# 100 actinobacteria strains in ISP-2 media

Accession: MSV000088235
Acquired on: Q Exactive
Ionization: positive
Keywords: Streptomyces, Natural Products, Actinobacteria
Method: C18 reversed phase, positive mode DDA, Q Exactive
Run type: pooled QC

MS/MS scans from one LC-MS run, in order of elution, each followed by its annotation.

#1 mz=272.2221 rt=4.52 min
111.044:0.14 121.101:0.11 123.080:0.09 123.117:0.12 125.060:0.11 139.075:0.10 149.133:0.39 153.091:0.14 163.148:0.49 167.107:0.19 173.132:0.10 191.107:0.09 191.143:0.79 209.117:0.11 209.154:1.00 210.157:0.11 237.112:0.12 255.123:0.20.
C15H30NO3+; most likely C15H26O3 as [M+NH4]+. No structure assigned.
Peaks: 209.154: C13H21O2+ (loss of C2H9NO) | 191.143: C13H19O+ (loss of C2H11NO2) | 173.132: C13H17+ (loss of C2H13NO3) | 163.148: C12H19+ (loss of C3H11NO3) | 149.133: C11H17+ (loss of C4H13NO3) | 139.075: C8H11O2+ (loss of C7H19NO) | 125.060: C7H9O2+ (loss of C8H21NO) | 123.117: C9H15+ (loss of C6H15NO3) | 123.080: C8H11O+ (loss of C7H19NO2) | 121.101: C9H13+ (loss of C6H17NO3) | 111.044: C6H7O2+ (loss of C9H23NO)

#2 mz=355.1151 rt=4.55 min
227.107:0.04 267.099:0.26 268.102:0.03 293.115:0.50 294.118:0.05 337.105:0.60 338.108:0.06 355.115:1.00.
C18H20NaO6+; most likely C18H20O6 as [M+Na]+. No structure assigned.
Peaks: 355.115: precursor | 337.105: C18H18NaO5+ (loss of H2O) | 293.115: C17H18NaO3+ (loss of CH2O3) | 267.099: C15H16NaO3+ (loss of C3H4O3) | 227.107: C15H15O2+ (loss of C3H5NaO4)

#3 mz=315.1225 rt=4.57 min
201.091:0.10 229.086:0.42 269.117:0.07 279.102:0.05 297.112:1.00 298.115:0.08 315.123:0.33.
Composition C18H19O5+; not identified further.
Peaks: 315.123: precursor | 297.112: C18H17O4+ (loss of H2O) | 279.102: C18H15O3+ (loss of 2 H2O) | 269.117: C17H17O3+ (loss of CH2O2) | 229.086: C14H13O3+ (loss of C4H6O2) | 201.091: C13H13O2+ (loss of C5H6O3)

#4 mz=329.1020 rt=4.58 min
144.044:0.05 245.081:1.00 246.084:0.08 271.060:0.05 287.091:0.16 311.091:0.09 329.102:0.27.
C18H17O6+; most likely C18H16O6 as [M+H]+. No structure assigned.
Peaks: 329.102: precursor | 311.091: C18H15O5+ (loss of H2O) | 287.091: C16H15O5+ (loss of C2H2O) | 271.060: C15H11O5+ (loss of C3H6O) | 245.081: C14H13O4+ (loss of C4H4O2)

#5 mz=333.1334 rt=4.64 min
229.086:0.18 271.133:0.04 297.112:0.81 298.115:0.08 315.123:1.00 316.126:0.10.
C18H21O6+; most likely C18H20O6 as [M+H]+. No structure assigned.
Peaks: 315.123: C18H19O5+ (loss of H2O) | 297.112: C18H17O4+ (loss of 2 H2O) | 271.133: C17H19O3+ (loss of CH2O3) | 229.086: C14H13O3+ (loss of C4H8O3)
Candidates for C18H20O6 [M+H]+, with the chance of each: COc1cc(O)c2c(c1)C=CC(O)CCC(=O)C=CCCOC2=O, p=28% | Monocillin III, CC1CC2OC2CCC=CC(=O)Cc2cc(O)cc(O)c2C(=O)O1, p=20% | Ilyoresorcy I, CC1CC=CC(=O)CCCC(=O)Cc2cc(O)cc(O)c2C(=O)O1, p=8% | something else, p=44%

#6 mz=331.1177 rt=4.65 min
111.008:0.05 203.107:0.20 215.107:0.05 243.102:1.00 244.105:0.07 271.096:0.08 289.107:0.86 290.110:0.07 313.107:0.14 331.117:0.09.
C18H19O6+; most likely C18H18O6 as [M+H]+. No structure assigned.
Peaks: 331.117: precursor | 313.107: C18H17O5+ (loss of H2O) | 289.107: C16H17O5+ (loss of C2H2O) | 271.096: C16H15O4+ (loss of C2H4O2) | 243.102: C15H15O3+ (loss of C3H4O3) | 215.107: C14H15O2+ (loss of C4H4O4) | 203.107: C13H15O2+ (loss of C5H4O4) | 111.008: C5H3O3+
Candidates for C18H18O6 [M+H]+, with the chance of each: Phaeochromycin B, CCCc1cc(O)c2c(c1-c1cc(O)cc(=O)o1)CC(O)CC2=O, p=23% | CCCC1(O)CC(=O)c2c(Cc3cc(O)cc(=O)o3)cccc2O1, p=11% | CC1(c2ccc(C3(C)CC(=O)OC(=O)C3)cc2)CC(=O)OC(=O)C1, p=9% | CCc1c(O)c(C)c(O)c2c1OC1=CC(O)=C(C(C)=O)C(=O)C12C, p=6% | something else, p=51%

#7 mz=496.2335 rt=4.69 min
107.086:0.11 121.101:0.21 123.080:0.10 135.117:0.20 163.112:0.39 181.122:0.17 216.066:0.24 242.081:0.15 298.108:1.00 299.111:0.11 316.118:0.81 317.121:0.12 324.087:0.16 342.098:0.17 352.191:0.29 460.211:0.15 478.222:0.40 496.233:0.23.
Composition C28H34NO7+; not identified further.
Peaks: 496.233: precursor | 478.222: C28H32NO6+ (loss of H2O) | 460.211: C28H30NO5+ (loss of 2 H2O) | 352.191: C22H26NO3+ (loss of C6H8O4) | 342.098: C18H16NO6+ (loss of C10H18O) | 324.087: C18H14NO5+ (loss of C10H20O2) | 316.118: C17H18NO5+ (loss of C11H16O2) | 298.108: C17H16NO4+ (loss of C11H18O3) | 242.081: C14H12NO3+ | 216.066: C12H10NO3+ | 181.122: C11H17O2+ | 163.112: C11H15O+ | 135.117: C10H15+ | 123.080: C8H11O+ | 121.101: C9H13+ | 107.086: C8H11+

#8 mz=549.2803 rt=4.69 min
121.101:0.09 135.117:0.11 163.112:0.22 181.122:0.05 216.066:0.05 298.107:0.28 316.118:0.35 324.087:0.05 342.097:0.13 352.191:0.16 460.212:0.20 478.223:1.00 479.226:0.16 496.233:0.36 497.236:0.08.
C28H41N2O9+; most likely C28H37NO9 as [M+NH4]+. No structure assigned.
Peaks: 496.233: C28H34NO7+ (loss of 2 H2O + NH3) | 478.223: C28H32NO6+ (loss of H9NO3) | 460.212: C28H30NO5+ (loss of H11NO4) | 352.191: C22H26NO3+ (loss of C6H15NO6) | 316.118: C17H18NO5+ | 298.107: C17H16NO4+ | 216.066: C12H10NO3+ | 181.122: C11H17O2+ | 163.112: C11H15O+ | 135.117: C10H15+ | 121.101: C9H13+
